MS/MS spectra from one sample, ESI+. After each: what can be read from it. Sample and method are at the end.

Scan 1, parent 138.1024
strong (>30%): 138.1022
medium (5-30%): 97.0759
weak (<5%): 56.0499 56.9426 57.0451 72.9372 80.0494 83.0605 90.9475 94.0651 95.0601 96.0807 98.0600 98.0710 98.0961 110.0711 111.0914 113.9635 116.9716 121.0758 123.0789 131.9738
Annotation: The ion is C7H12N3+. RT = 709 s.
Fragment ions: 56.0499 = C3H6N+ loss of C4H6N2 | 57.0451 = C2H5N2+ loss of C5H7N | 80.0494 = C5H6N+ loss of C2H6N2 | 83.0605 = C4H7N2+ loss of C3H5N | 94.0651 = C6H8N+ loss of CH4N2 | 95.0601 = C5H7N2+ loss of C2H5N | 96.0807 = C6H10N+ loss of CH2N2 | 97.0759 = C5H9N2+ loss of C2H3N | 98.0710 = C4H8N3+ loss of C3H4 | 98.0961 = C6H12N+ loss of CN2 | 110.0711 = C5H8N3+ loss of C2H4 | 111.0914 = C6H11N2+ loss of HCN | 121.0758 = C7H9N2+ loss of NH3 | 138.1022 = C7H12N3+ precursor

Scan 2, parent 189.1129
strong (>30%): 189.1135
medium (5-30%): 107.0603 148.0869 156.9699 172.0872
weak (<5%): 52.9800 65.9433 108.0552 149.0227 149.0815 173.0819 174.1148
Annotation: The ion is C10H13N4+. RT = 713 s.
Fragment ions: 107.0603 = C6H7N2+ loss of C4H6N2 | 108.0552 = C5H6N3+ loss of C5H7N | 148.0869 = C8H10N3+ loss of C2H3N | 149.0815 = C7H9N4+ loss of C3H4 | 172.0872 = C10H10N3+ loss of NH3 | 173.0819 = C9H9N4+ loss of CH4 | 189.1135 = C10H13N4+ precursor

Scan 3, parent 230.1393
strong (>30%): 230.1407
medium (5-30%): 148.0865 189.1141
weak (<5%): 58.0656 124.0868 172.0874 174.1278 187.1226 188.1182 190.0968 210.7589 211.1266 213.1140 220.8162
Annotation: The ion is C12H16N5+. RT = 706 s.
Fragment ions: 58.0656 = C3H8N+ | 124.0868 = C6H10N3+ | 148.0865 = C8H10N3+ loss of C4H6N2 | 172.0874 = C10H10N3+ loss of C2H6N2 | 188.1182 = C11H14N3+ loss of CH2N2 | 189.1141 = C10H13N4+ loss of C2H3N | 213.1140 = C12H13N4+ loss of NH3 | 230.1407 = C12H16N5+ precursor

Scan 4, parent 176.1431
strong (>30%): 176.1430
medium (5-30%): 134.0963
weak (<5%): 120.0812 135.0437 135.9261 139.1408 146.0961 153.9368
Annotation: The ion is C12H18N+. RT = 524 s.
Fragment ions: 120.0812 = C8H10N+ loss of C4H8 | 134.0963 = C9H12N+ loss of C3H6 | 146.0961 = C10H12N+ loss of C2H6 | 176.1430 = C12H18N+ precursor

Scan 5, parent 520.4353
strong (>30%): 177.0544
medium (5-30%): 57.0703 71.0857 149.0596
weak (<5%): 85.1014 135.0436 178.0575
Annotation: C32H58NO4+; most likely C32H54O4 as [M+NH4]+. No structure assigned. RT = 603 s.
Fragment ions: 57.0703 = C4H9+ | 71.0857 = C5H11+ | 85.1014 = C6H13+ | 135.0436 = C8H7O2+ | 149.0596 = C9H9O2+ | 177.0544 = C10H9O3+

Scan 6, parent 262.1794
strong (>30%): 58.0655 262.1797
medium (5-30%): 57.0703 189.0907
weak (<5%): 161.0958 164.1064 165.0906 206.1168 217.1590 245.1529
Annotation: The ion is C16H24NO2+. RT = 708 s.
Fragment ions: 57.0703 = C4H9+ | 58.0655 = C3H8N+ | 161.0958 = C11H13O+ | 164.1064 = C10H14NO+ loss of C6H10O | 165.0906 = C10H13O2+ loss of C6H11N | 189.0907 = C12H13O2+ loss of C4H11N | 206.1168 = C12H16NO2+ loss of C4H8 | 217.1590 = C15H21O+ loss of CH3NO | 245.1529 = C16H21O2+ loss of NH3 | 262.1797 = C16H24NO2+ precursor

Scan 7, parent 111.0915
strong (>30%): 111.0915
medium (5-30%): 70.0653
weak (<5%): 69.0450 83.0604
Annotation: The ion is C6H11N2+. RT = 708 s.
Fragment ions: 69.0450 = C3H5N2+ loss of C3H6 | 70.0653 = C4H8N+ loss of C2H3N | 83.0604 = C4H7N2+ loss of C2H4 | 111.0915 = C6H11N2+ precursor

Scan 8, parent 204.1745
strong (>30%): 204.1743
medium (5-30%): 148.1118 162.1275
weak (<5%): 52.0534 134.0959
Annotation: The ion is C14H22N+. RT = 701 s.
Fragment ions: 134.0959 = C9H12N+ loss of C5H10 | 148.1118 = C10H14N+ loss of C4H8 | 162.1275 = C11H16N+ loss of C3H6 | 204.1743 = C14H22N+ precursor

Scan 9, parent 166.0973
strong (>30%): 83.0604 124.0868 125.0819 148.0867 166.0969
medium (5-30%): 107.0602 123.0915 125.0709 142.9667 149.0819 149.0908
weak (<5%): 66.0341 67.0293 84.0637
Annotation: C8H12N3O+; most likely C8H11N3O as [M+H]+. No structure assigned. RT = 708 s.
Fragment ions: 66.0341 = C4H4N+ | 67.0293 = C3H3N2+ loss of C5H9NO | 83.0604 = C4H7N2+ loss of C4H5NO | 107.0602 = C6H7N2+ loss of C2H5NO | 123.0915 = C7H11N2+ loss of HNCO | 124.0868 = C6H10N3+ loss of C2H2O | 125.0709 = C6H9N2O+ loss of C2H3N | 148.0867 = C8H10N3+ loss of H2O | 166.0969 = C8H12N3O+ precursor

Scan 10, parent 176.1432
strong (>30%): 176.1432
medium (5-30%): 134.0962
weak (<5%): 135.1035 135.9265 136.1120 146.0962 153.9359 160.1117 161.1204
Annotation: The ion is C12H18N+. RT = 556 s.
Fragment ions: 134.0962 = C9H12N+ loss of C3H6 | 136.1120 = C9H14N+ loss of C3H4 | 146.0962 = C10H12N+ loss of C2H6 | 160.1117 = C11H14N+ loss of CH4 | 176.1432 = C12H18N+ precursor

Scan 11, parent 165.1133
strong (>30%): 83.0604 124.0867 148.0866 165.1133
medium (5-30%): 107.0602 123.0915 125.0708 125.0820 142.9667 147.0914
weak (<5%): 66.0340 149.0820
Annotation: The ion is C8H13N4+. RT = 707 s.
Fragment ions: 66.0340 = C4H4N+ loss of C4H9N3 | 83.0604 = C4H7N2+ loss of C4H6N2 | 107.0602 = C6H7N2+ loss of C2H6N2 | 123.0915 = C7H11N2+ loss of CH2N2 | 124.0867 = C6H10N3+ loss of C2H3N | 125.0820 = C5H9N4+ loss of C3H4 | 148.0866 = C8H10N3+ loss of NH3 | 149.0820 = C7H9N4+ loss of CH4 | 165.1133 = C8H13N4+ precursor

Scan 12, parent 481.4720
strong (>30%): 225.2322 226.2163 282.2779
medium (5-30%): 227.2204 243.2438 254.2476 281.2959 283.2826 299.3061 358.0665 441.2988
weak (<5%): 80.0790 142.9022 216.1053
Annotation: C30H61N2O2+; most likely C30H60N2O2 as [M+H]+. No structure assigned. RT = 585 s.
Fragment ions: 225.2322 = C14H29N2+ | 226.2163 = C14H28NO+ | 243.2438 = C14H31N2O+ | 254.2476 = C16H32NO+ | 281.2959 = C18H37N2+ | 282.2779 = C18H36NO+ | 299.3061 = C18H39N2O+
Possible structures for C30H60N2O2 [M+H]+ (probability): 0.18 CCCCCCCCCCCCCCCC(=O)NCCNC(=O)CCCCCCCCCCC (in silico) | 0.82 other

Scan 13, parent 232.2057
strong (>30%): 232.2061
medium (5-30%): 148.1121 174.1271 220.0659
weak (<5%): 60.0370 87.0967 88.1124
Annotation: The ion is C16H26N+. RT = 602 s.
Fragment ions: 88.1124 = C5H14N+ | 148.1121 = C10H14N+ loss of C6H12 | 174.1271 = C12H16N+ loss of C4H10 | 232.2061 = C16H26N+ precursor

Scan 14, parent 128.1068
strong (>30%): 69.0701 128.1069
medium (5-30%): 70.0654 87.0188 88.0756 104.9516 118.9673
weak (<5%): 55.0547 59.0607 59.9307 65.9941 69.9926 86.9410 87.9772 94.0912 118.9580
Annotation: The ion is C7H14NO+. RT = 553 s.
Fragment ions: 55.0547 = C4H7+ loss of C3H7NO | 69.0701 = C5H9+ loss of C2H5NO | 70.0654 = C4H8N+ loss of C3H6O | 88.0756 = C4H10NO+ loss of C3H4 | 128.1069 = C7H14NO+ precursor
Possible structures for C7H13NO [M+H]+ (probability): 0.13 1-acetylpiperidine, CC(=O)N1CCCCC1 | 0.87 other

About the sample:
Sample origin: Rattus
MS platform: Q Exactive
Study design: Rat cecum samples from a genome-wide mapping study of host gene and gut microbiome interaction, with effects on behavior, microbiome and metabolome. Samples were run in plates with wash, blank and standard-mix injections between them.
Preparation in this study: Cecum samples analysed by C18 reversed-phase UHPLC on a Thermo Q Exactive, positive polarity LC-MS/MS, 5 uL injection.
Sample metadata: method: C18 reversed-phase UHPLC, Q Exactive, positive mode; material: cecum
Project: SEED - Rat Cecum
